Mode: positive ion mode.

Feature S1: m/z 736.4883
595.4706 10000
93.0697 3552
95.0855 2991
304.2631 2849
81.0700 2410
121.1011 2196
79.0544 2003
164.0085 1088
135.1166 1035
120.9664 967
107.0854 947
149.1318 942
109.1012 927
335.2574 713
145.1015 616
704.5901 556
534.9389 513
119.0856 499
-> Fragments are those of a phosphatidylethanolamine. Mass fits PE 36:6, C41H70NO8P, as [M+H]+. RT 364 s.
Peak assignments: 79.0544 C6H7+; 81.0700 C6H9+; 93.0697 C7H9+; 95.0855 C7H11+; 107.0854 C8H11+; 109.1012 C8H13+; 119.0856 C9H11+; 121.1011 C9H13+; 135.1166 C10H15+; 145.1015 C11H13+; 149.1318 C11H17+; 304.2631 C20H34NO+; 335.2574 C21H35O3+; 595.4706 C39H63O4+ loss of C2H8NO4P

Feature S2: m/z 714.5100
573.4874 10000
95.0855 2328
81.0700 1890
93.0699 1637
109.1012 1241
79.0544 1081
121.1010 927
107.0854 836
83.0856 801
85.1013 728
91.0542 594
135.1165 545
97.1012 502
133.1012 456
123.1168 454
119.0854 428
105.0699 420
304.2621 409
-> PE 34:3, C39H72NO8P, [M+H]+; phosphatidylethanolamine by its class-specific fragments. RT 358 s.
Peak assignments: 79.0544 C6H7+; 81.0700 C6H9+; 83.0856 C6H11+; 85.1013 C6H13+; 91.0542 C7H7+; 93.0699 C7H9+; 95.0855 C7H11+; 97.1012 C7H13+; 105.0699 C8H9+; 107.0854 C8H11+; 109.1012 C8H13+; 119.0854 C9H11+; 121.1010 C9H13+; 123.1168 C9H15+; 133.1012 C10H13+; 135.1165 C10H15+; 304.2621 C20H34NO+; 573.4874 C37H65O4+ loss of C2H8NO4P

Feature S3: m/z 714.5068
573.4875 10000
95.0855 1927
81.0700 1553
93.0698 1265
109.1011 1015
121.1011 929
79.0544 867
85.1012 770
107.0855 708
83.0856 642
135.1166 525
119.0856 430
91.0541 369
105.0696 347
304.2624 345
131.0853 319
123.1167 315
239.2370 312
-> PE 34:3, C39H72NO8P, [M+H]+; phosphatidylethanolamine by its class-specific fragments. RT 363 s.
Peak assignments: 79.0544 C6H7+; 81.0700 C6H9+; 83.0856 C6H11+; 85.1012 C6H13+; 93.0698 C7H9+; 95.0855 C7H11+; 107.0855 C8H11+; 109.1011 C8H13+; 119.0856 C9H11+; 121.1011 C9H13+; 135.1166 C10H15+; 573.4875 C37H65O4+ loss of C2H8NO4P

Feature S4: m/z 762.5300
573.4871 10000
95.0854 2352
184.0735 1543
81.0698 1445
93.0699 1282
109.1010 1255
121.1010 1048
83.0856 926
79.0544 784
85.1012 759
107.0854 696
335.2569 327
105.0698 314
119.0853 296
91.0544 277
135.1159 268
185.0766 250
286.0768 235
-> [M+NH4]+ of PG 34:3, C40H73O10P (rule-based lipid annotation). RT 329 s.
Peak assignments: 79.0544 C6H7+; 81.0698 C6H9+; 83.0856 C6H11+; 85.1012 C6H13+; 93.0699 C7H9+; 95.0854 C7H11+; 107.0854 C8H11+; 109.1010 C8H13+; 121.1010 C9H13+; 573.4871 C37H65O4+ loss of C3H12NO6P

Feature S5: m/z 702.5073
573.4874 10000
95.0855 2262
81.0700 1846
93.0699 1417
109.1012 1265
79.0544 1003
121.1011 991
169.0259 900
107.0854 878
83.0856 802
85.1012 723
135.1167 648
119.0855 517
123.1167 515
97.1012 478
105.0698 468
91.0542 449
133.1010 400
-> The ion is C38H73NO8P+. Class: Glycerophospholipids. RT 352 s.
Peak assignments: 79.0544 C6H7+; 81.0700 C6H9+; 83.0856 C6H11+; 85.1012 C6H13+; 91.0542 C7H7+; 93.0699 C7H9+; 95.0855 C7H11+; 97.1012 C7H13+; 105.0698 C8H9+; 107.0854 C8H11+; 109.1012 C8H13+; 119.0855 C9H11+; 121.1011 C9H13+; 123.1167 C9H15+; 135.1167 C10H15+; 169.0259 C4H10O5P+; 573.4874 C37H65O4+ loss of CH8NO4P

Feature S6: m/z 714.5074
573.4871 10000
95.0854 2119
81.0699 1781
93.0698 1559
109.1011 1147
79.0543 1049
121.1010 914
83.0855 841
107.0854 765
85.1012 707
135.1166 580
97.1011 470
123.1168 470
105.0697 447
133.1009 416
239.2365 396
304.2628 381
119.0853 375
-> [M+H]+ of PE 34:3, C39H72NO8P (rule-based lipid annotation). RT 331 s.
Peak assignments: 79.0543 C6H7+; 81.0699 C6H9+; 83.0855 C6H11+; 85.1012 C6H13+; 93.0698 C7H9+; 95.0854 C7H11+; 97.1011 C7H13+; 105.0697 C8H9+; 107.0854 C8H11+; 109.1011 C8H13+; 121.1010 C9H13+; 123.1168 C9H15+; 133.1009 C10H13+; 135.1166 C10H15+; 573.4871 C37H65O4+ loss of C2H8NO4P

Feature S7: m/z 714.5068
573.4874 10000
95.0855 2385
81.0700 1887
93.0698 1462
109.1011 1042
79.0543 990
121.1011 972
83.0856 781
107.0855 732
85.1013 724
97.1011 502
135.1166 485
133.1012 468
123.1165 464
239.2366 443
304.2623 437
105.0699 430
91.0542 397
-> Fragments are those of a phosphatidylethanolamine. Mass fits PE 34:3, C39H72NO8P, as [M+H]+. RT 352 s.
Peak assignments: 79.0543 C6H7+; 81.0700 C6H9+; 83.0856 C6H11+; 85.1013 C6H13+; 93.0698 C7H9+; 95.0855 C7H11+; 97.1011 C7H13+; 105.0699 C8H9+; 107.0855 C8H11+; 109.1011 C8H13+; 121.1011 C9H13+; 123.1165 C9H15+; 133.1012 C10H13+; 135.1166 C10H15+; 239.2366 C16H31O+; 304.2623 C20H34NO+; 573.4874 C37H65O4+ loss of C2H8NO4P

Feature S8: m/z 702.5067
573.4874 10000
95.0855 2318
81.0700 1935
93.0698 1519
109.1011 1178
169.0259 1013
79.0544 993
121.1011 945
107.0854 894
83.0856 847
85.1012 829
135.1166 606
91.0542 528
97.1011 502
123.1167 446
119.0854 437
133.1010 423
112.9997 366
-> The ion is C38H73NO8P+. Class: Glycerophospholipids. RT 357 s.
Peak assignments: 79.0544 C6H7+; 81.0700 C6H9+; 83.0856 C6H11+; 85.1012 C6H13+; 91.0542 C7H7+; 93.0698 C7H9+; 95.0855 C7H11+; 97.1011 C7H13+; 107.0854 C8H11+; 109.1011 C8H13+; 119.0854 C9H11+; 121.1011 C9H13+; 123.1167 C9H15+; 133.1010 C10H13+; 135.1166 C10H15+; 169.0259 C4H10O5P+; 573.4874 C37H65O4+ loss of CH8NO4P

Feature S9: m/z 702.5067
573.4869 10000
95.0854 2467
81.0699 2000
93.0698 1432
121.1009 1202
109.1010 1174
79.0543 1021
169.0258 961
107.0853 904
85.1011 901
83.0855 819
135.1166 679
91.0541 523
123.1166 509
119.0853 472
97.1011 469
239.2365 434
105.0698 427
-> The ion is C38H73NO8P+. Class: Glycerophospholipids. RT 336 s.
Peak assignments: 79.0543 C6H7+; 81.0699 C6H9+; 83.0855 C6H11+; 85.1011 C6H13+; 91.0541 C7H7+; 93.0698 C7H9+; 95.0854 C7H11+; 97.1011 C7H13+; 105.0698 C8H9+; 107.0853 C8H11+; 109.1010 C8H13+; 119.0853 C9H11+; 121.1009 C9H13+; 123.1166 C9H15+; 135.1166 C10H15+; 169.0258 C4H10O5P+; 239.2365 C16H31O+; 573.4869 C37H65O4+ loss of CH8NO4P

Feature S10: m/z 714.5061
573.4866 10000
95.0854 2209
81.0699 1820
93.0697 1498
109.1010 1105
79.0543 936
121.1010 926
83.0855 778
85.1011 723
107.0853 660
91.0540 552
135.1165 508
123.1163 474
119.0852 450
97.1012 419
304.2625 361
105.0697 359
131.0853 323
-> PE 34:3, C39H72NO8P, [M+H]+; phosphatidylethanolamine by its class-specific fragments. RT 342 s.
Peak assignments: 79.0543 C6H7+; 81.0699 C6H9+; 83.0855 C6H11+; 85.1011 C6H13+; 91.0540 C7H7+; 93.0697 C7H9+; 95.0854 C7H11+; 97.1012 C7H13+; 107.0853 C8H11+; 109.1010 C8H13+; 119.0852 C9H11+; 121.1010 C9H13+; 123.1163 C9H15+; 135.1165 C10H15+; 573.4866 C37H65O4+ loss of C2H8NO4P

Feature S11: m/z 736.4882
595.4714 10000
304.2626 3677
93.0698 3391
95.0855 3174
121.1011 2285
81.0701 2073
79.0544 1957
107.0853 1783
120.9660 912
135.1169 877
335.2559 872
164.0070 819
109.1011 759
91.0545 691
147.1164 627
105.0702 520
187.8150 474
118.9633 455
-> PE 36:6, C41H70NO8P, [M+H]+; phosphatidylethanolamine by its class-specific fragments. RT 366 s.
Peak assignments: 79.0544 C6H7+; 81.0701 C6H9+; 91.0545 C7H7+; 93.0698 C7H9+; 95.0855 C7H11+; 105.0702 C8H9+; 107.0853 C8H11+; 109.1011 C8H13+; 121.1011 C9H13+; 135.1169 C10H15+; 147.1164 C11H15+; 304.2626 C20H34NO+; 595.4714 C39H63O4+ loss of C2H8NO4P

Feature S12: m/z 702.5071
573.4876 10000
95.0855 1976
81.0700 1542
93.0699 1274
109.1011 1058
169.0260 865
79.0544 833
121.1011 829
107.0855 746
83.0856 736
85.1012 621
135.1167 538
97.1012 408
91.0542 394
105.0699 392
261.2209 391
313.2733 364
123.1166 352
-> The ion is C38H73NO8P+. Class: Glycerophospholipids. RT 363 s.
Peak assignments: 79.0544 C6H7+; 81.0700 C6H9+; 83.0856 C6H11+; 85.1012 C6H13+; 93.0699 C7H9+; 95.0855 C7H11+; 97.1012 C7H13+; 107.0855 C8H11+; 109.1011 C8H13+; 121.1011 C9H13+; 135.1167 C10H15+; 169.0260 C4H10O5P+; 573.4876 C37H65O4+ loss of CH8NO4P

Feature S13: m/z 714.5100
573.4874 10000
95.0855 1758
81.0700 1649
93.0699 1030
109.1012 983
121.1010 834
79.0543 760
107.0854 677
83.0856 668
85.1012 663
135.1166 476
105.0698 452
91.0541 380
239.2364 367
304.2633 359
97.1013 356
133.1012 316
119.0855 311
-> PE 34:3, C39H72NO8P, [M+H]+; phosphatidylethanolamine by its class-specific fragments. RT 347 s.
Peak assignments: 79.0543 C6H7+; 81.0700 C6H9+; 83.0856 C6H11+; 85.1012 C6H13+; 93.0699 C7H9+; 95.0855 C7H11+; 105.0698 C8H9+; 107.0854 C8H11+; 109.1012 C8H13+; 121.1010 C9H13+; 135.1166 C10H15+; 573.4874 C37H65O4+ loss of C2H8NO4P

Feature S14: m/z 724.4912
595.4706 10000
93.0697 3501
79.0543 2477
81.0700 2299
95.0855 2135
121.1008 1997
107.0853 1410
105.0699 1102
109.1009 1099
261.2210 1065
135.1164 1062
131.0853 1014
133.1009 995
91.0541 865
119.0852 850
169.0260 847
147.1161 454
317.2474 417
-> The ion is C38H72NNaO8P+. This ion alone may not settle the call. RT 342 s.
Peak assignments: 79.0543 C6H7+; 81.0700 C6H9+; 91.0541 C7H7+; 93.0697 C7H9+; 95.0855 C7H11+; 105.0699 C8H9+; 107.0853 C8H11+; 109.1009 C8H13+; 119.0852 C9H11+; 121.1008 C9H13+; 131.0853 C10H11+; 133.1009 C10H13+; 135.1164 C10H15+; 147.1161 C11H15+; 261.2210 C18H29O+; 317.2474 C21H33O2+

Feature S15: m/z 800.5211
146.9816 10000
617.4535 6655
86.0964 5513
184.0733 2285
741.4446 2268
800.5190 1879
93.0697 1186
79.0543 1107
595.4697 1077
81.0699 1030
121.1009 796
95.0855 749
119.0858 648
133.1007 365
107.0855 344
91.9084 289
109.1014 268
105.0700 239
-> Ion C44H76NNaO8P+, likely [M+Na]+ of C44H76NO8P; structure open. Class: Glycerophospholipids. RT 331 s.
Peak assignments: 79.0543 C6H7+; 81.0699 C6H9+; 86.0964 C5H12N+; 93.0697 C7H9+; 95.0855 C7H11+; 119.0858 C9H11+; 121.1009 C9H13+; 146.9816 C2H5NaO4P+; 741.4446 C41H67NaO8P+ loss of C3H9N; 800.5190 C44H76NNaO8P+ precursor

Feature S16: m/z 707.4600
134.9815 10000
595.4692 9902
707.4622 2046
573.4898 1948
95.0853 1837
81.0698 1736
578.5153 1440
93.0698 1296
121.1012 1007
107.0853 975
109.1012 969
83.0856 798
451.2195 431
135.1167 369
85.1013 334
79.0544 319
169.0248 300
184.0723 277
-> Ion C38H69NaO8P+, likely [M+Na]+ of C38H69O8P; structure open. Class: Glycerophospholipids. RT 330 s.
Peak assignments: 81.0698 C6H9+; 83.0856 C6H11+; 93.0698 C7H9+; 95.0853 C7H11+; 107.0853 C8H11+; 109.1012 C8H13+; 121.1012 C9H13+; 134.9815 CH5NaO4P+; 707.4622 C38H69NaO8P+ precursor
Possible structures for C38H69O8P [M+Na]+ (probability): CCC=CCC=CCC=CCCCCCCCC(=O)OC(COC(=O)CCCCCCCCCCCCCCC)COP(=O)(O)OC: 30%; CCC=CCC=CCC=CCCCCCCCC(=O)OCC(COP(=O)(O)OC)OC(=O)CCCCCCCCCCCCCCC (in silico): 4%; CCCCC=CCC=CCCCCCCCC(=O)OC(COC(=O)CCCCCCCC=CCCCCCCC)COP(=O)(O)OC: 3%; something else: 63%

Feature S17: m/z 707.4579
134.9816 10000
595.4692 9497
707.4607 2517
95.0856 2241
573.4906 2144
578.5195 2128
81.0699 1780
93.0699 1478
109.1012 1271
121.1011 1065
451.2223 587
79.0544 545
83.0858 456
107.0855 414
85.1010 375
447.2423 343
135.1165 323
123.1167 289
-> Ion C38H69NaO8P+, likely [M+Na]+ of C38H69O8P; structure open. Class: Glycerophospholipids. RT 345 s.
Peak assignments: 79.0544 C6H7+; 81.0699 C6H9+; 83.0858 C6H11+; 93.0699 C7H9+; 95.0856 C7H11+; 107.0855 C8H11+; 109.1012 C8H13+; 121.1011 C9H13+; 134.9816 CH5NaO4P+; 451.2223 C22H37NaO6P+; 707.4607 C38H69NaO8P+ precursor
Possible structures for C38H69O8P [M+Na]+ (probability): CCC=CCC=CCC=CCCCCCCCC(=O)OC(COC(=O)CCCCCCCCCCCCCCC)COP(=O)(O)OC: 30%; CCC=CCC=CCC=CCCCCCCCC(=O)OCC(COP(=O)(O)OC)OC(=O)CCCCCCCCCCCCCCC (in silico): 4%; CCCCC=CCC=CCCCCCCCC(=O)OC(COC(=O)CCCCCCCC=CCCCCCCC)COP(=O)(O)OC: 3%; something else: 63%

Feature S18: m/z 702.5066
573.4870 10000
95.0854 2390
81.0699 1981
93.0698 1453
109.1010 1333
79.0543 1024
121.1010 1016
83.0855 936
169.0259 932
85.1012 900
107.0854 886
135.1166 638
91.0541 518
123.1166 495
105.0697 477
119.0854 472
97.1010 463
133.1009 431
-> The ion is C38H73NO8P+. Class: Glycerophospholipids. RT 330 s.
Peak assignments: 79.0543 C6H7+; 81.0699 C6H9+; 83.0855 C6H11+; 85.1012 C6H13+; 91.0541 C7H7+; 93.0698 C7H9+; 95.0854 C7H11+; 97.1010 C7H13+; 105.0697 C8H9+; 107.0854 C8H11+; 109.1010 C8H13+; 119.0854 C9H11+; 121.1010 C9H13+; 123.1166 C9H15+; 133.1009 C10H13+; 135.1166 C10H15+; 169.0259 C4H10O5P+; 573.4870 C37H65O4+ loss of CH8NO4P

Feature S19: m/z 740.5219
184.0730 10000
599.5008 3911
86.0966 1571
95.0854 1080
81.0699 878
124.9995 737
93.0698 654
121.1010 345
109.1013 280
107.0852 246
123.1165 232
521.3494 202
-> The ion is C41H75NO8P+. Class: Glycerophospholipids. RT 342 s.
Peak assignments: 81.0699 C6H9+; 86.0966 C5H12N+; 93.0698 C7H9+; 95.0854 C7H11+; 124.9995 C2H6O4P+; 184.0730 C5H15NO4P+; 599.5008 C39H67O4+ loss of C2H8NO4P

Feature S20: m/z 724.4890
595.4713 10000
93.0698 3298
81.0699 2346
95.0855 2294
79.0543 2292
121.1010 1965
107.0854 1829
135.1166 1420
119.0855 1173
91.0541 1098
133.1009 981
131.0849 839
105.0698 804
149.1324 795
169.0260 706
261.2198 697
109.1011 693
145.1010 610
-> The ion is C38H72NNaO8P+. This ion alone may not settle the call. RT 330 s.
Peak assignments: 79.0543 C6H7+; 81.0699 C6H9+; 91.0541 C7H7+; 93.0698 C7H9+; 95.0855 C7H11+; 105.0698 C8H9+; 107.0854 C8H11+; 109.1011 C8H13+; 119.0855 C9H11+; 121.1010 C9H13+; 131.0849 C10H11+; 133.1009 C10H13+; 135.1166 C10H15+; 145.1010 C11H13+; 149.1324 C11H17+

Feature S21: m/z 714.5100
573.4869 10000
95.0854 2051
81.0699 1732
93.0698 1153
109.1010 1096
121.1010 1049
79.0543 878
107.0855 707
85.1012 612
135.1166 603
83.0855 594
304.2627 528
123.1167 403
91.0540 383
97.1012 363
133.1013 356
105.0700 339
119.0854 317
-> PE 34:3, C39H72NO8P, [M+H]+; phosphatidylethanolamine by its class-specific fragments. RT 336 s.
Peak assignments: 79.0543 C6H7+; 81.0699 C6H9+; 83.0855 C6H11+; 85.1012 C6H13+; 93.0698 C7H9+; 95.0854 C7H11+; 107.0855 C8H11+; 109.1010 C8H13+; 121.1010 C9H13+; 123.1167 C9H15+; 135.1166 C10H15+; 304.2627 C20H34NO+; 573.4869 C37H65O4+ loss of C2H8NO4P

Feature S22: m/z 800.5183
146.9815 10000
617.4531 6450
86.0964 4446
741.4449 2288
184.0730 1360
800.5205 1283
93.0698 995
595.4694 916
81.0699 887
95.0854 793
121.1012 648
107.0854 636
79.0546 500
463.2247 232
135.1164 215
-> Ion C44H76NNaO8P+, likely [M+Na]+ of C44H76NO8P; structure open. Class: Glycerophospholipids. RT 332 s.
Peak assignments: 79.0546 C6H7+; 81.0699 C6H9+; 86.0964 C5H12N+; 93.0698 C7H9+; 95.0854 C7H11+; 107.0854 C8H11+; 121.1012 C9H13+; 146.9815 C2H5NaO4P+; 741.4449 C41H67NaO8P+ loss of C3H9N; 800.5205 C44H76NNaO8P+ precursor

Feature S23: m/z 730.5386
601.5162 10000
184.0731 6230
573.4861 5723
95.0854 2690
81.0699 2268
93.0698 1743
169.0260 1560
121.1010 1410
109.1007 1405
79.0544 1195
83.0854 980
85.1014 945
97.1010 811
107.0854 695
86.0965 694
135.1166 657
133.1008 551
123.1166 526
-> [M+H]+ of PC 32:2, C40H76NO8P (rule-based lipid annotation). Sum composition; the individual chains are not resolved. RT 330 s.
Peak assignments: 79.0544 C6H7+; 81.0699 C6H9+; 83.0854 C6H11+; 85.1014 C6H13+; 86.0965 C5H12N+; 93.0698 C7H9+; 95.0854 C7H11+; 97.1010 C7H13+; 107.0854 C8H11+; 109.1007 C8H13+; 121.1010 C9H13+; 123.1166 C9H15+; 133.1008 C10H13+; 135.1166 C10H15+; 169.0260 C4H10O5P+; 184.0731 C5H15NO4P+; 573.4861 C37H65O4+ loss of C3H12NO4P; 601.5162 C39H69O4+ loss of CH8NO4P

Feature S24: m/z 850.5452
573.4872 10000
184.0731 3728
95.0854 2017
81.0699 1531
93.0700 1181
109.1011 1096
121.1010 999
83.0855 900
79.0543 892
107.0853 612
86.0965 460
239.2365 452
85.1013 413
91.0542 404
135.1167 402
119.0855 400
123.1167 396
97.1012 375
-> The ion is C43H81NO13P+. Class: Glycerophospholipids. RT 329 s.
Peak assignments: 79.0543 C6H7+; 81.0699 C6H9+; 83.0855 C6H11+; 85.1013 C6H13+; 91.0542 C7H7+; 93.0700 C7H9+; 95.0854 C7H11+; 107.0853 C8H11+; 109.1011 C8H13+; 119.0855 C9H11+; 121.1010 C9H13+; 135.1167 C10H15+; 184.0731 C5H15NO4P+; 239.2365 C16H31O+; 573.4872 C37H65O4+

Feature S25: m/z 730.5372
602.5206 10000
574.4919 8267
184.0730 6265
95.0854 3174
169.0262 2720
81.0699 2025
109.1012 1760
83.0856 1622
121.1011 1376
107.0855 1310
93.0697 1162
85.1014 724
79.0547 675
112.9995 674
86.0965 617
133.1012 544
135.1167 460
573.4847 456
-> phosphatidylcholine; PC 32:2; C40H76NO8P; [M+H]+. RT 334 s.
Peak assignments: 79.0547 C6H7+; 81.0699 C6H9+; 83.0856 C6H11+; 85.1014 C6H13+; 86.0965 C5H12N+; 93.0697 C7H9+; 95.0854 C7H11+; 107.0855 C8H11+; 109.1012 C8H13+; 112.9995 CH6O4P+; 121.1011 C9H13+; 133.1012 C10H13+; 135.1167 C10H15+; 169.0262 C4H10O5P+; 184.0730 C5H15NO4P+

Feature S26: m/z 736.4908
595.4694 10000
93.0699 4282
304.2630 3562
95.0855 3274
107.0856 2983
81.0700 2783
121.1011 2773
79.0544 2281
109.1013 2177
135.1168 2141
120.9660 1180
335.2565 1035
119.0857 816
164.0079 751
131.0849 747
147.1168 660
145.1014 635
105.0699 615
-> [M+H]+ of PE 36:6, C41H70NO8P (rule-based lipid annotation). RT 365 s.
Peak assignments: 79.0544 C6H7+; 81.0700 C6H9+; 93.0699 C7H9+; 95.0855 C7H11+; 105.0699 C8H9+; 107.0856 C8H11+; 109.1013 C8H13+; 119.0857 C9H11+; 121.1011 C9H13+; 131.0849 C10H11+; 135.1168 C10H15+; 145.1014 C11H13+; 147.1168 C11H15+; 304.2630 C20H34NO+; 335.2565 C21H35O3+

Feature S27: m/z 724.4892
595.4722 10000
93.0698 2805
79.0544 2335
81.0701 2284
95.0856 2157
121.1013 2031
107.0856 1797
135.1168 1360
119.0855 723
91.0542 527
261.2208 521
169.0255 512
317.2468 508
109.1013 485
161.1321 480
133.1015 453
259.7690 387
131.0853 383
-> The ion is C38H72NNaO8P+. This ion alone may not settle the call. RT 351 s.
Peak assignments: 79.0544 C6H7+; 81.0701 C6H9+; 91.0542 C7H7+; 93.0698 C7H9+; 95.0856 C7H11+; 107.0856 C8H11+; 109.1013 C8H13+; 119.0855 C9H11+; 121.1013 C9H13+; 133.1015 C10H13+; 135.1168 C10H15+; 161.1321 C12H17+; 261.2208 C18H29O+; 317.2468 C21H33O2+; 595.4722 C35H66NO4P+•

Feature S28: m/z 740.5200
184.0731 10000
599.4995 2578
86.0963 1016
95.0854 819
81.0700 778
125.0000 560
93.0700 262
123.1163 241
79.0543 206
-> The ion is C41H75NO8P+. Class: Glycerophospholipids. RT 341 s.
Peak assignments: 81.0700 C6H9+; 86.0963 C5H12N+; 95.0854 C7H11+; 125.0000 C2H6O4P+; 184.0731 C5H15NO4P+

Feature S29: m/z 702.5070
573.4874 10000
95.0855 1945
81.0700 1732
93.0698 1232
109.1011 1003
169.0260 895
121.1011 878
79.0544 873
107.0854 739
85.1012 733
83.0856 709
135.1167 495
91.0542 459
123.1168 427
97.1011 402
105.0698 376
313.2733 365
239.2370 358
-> The ion is C38H73NO8P+. Class: Glycerophospholipids. RT 347 s.
Peak assignments: 79.0544 C6H7+; 81.0700 C6H9+; 83.0856 C6H11+; 85.1012 C6H13+; 91.0542 C7H7+; 93.0698 C7H9+; 95.0855 C7H11+; 97.1011 C7H13+; 107.0854 C8H11+; 109.1011 C8H13+; 121.1011 C9H13+; 123.1168 C9H15+; 135.1167 C10H15+; 169.0260 C4H10O5P+; 573.4874 C37H65O4+ loss of CH8NO4P

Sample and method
Organism or sample type: Cucumis melo
MS platform: Q Exactive
Extract: methanol
Material: radicle section (root)
Time: 5 days after seed treatment
Treatment: Bacillus subtilis tasA mutant
Root section: inicio
Study: Roots metabolome analysis bacteria
